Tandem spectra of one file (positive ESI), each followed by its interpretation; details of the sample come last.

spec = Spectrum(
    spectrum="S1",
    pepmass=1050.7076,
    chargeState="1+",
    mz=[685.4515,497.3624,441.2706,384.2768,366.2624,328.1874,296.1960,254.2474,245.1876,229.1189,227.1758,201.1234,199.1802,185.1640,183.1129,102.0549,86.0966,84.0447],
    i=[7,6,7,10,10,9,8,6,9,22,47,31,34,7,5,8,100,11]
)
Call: Ion C54H96N7O13+, likely [M+H]+ of C54H95N7O13; structure open. Likely class: Peptidomimetics. Confidence 0.95. Elutes at 5.9 min.
Structure candidates for C54H95N7O13 [M+H]+, most likely first: Surfactin D, CC(C)CCCCCCCCCCC1CC(=O)NC(CCC(=O)O)C(=O)NC(CC(C)C)C(=O)NC(CC(C)C)C(=O)NC(C(C)C)C(=O)NC(CC(=O)O)C(=O)NC(CC(C)C)C(=O)NC(CC(C)C)C(=O)O1: 0.15; CCCCCCCCCCCCCC1CC(=O)NC(CCC(=O)O)C(=O)NC(CC(C)C)C(=O)NC(CC(C)C)C(=O)NC(C(C)C)C(=O)NC(CC(=O)O)C(=O)NC(CC(C)C)C(=O)NC(CC(C)C)C(=O)O1 (in silico): 0.14; CCC(C)C1NC(=O)C(CC(C)C)NC(=O)C(CC(=O)O)NC(=O)C(C(C)C)NC(=O)C(CC(C)C)NC(=O)C(CC(C)C)NC(=O)C(CCC(=O)O)NC(=O)CC(CCCCCCCCCCC(C)C)OC1=O (in silico): 0.04; other: 0.67
Annotated peaks: 84.0447 = C4H6NO+; 86.0966 = C5H12N+; 102.0549 = C4H8NO2+; 183.1129 = C9H15N2O2+; 199.1802 = C11H23N2O+; 201.1234 = C9H17N2O3+; 227.1758 = C12H23N2O2+; 254.2474 = C16H32NO+; 366.2624 = C17H32N7O2+

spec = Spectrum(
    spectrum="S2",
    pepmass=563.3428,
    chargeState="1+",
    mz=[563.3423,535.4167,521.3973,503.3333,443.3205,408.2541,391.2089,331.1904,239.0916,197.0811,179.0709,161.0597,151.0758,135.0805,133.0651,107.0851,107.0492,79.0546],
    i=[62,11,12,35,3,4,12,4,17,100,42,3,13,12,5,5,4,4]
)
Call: No confident match or formula. Elutes at 5.9 min.

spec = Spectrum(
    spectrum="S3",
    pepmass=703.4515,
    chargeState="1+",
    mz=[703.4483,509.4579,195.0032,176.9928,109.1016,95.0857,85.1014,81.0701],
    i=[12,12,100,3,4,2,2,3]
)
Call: Ion C35H69NaO10P+, likely [M+Na]+ of C35H69O10P; structure open. Likely class: Glycerophospholipids. Confidence 0.96. Elutes at 5.9 min.
Annotated peaks: 195.0032 = C3H9NaO6P+; 509.4579 = C32H61O4+; 703.4483 = C35H69NaO10P+ precursor

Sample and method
Organism: Bacillus subtilis
MS platform: Q Exactive
Medium: LB
Data set: Bacilus subtilis fungus interaction II
Tags: B. subtilis, non-targted metabolomics, Microbe-Microbe interaction, Chemical Ecology
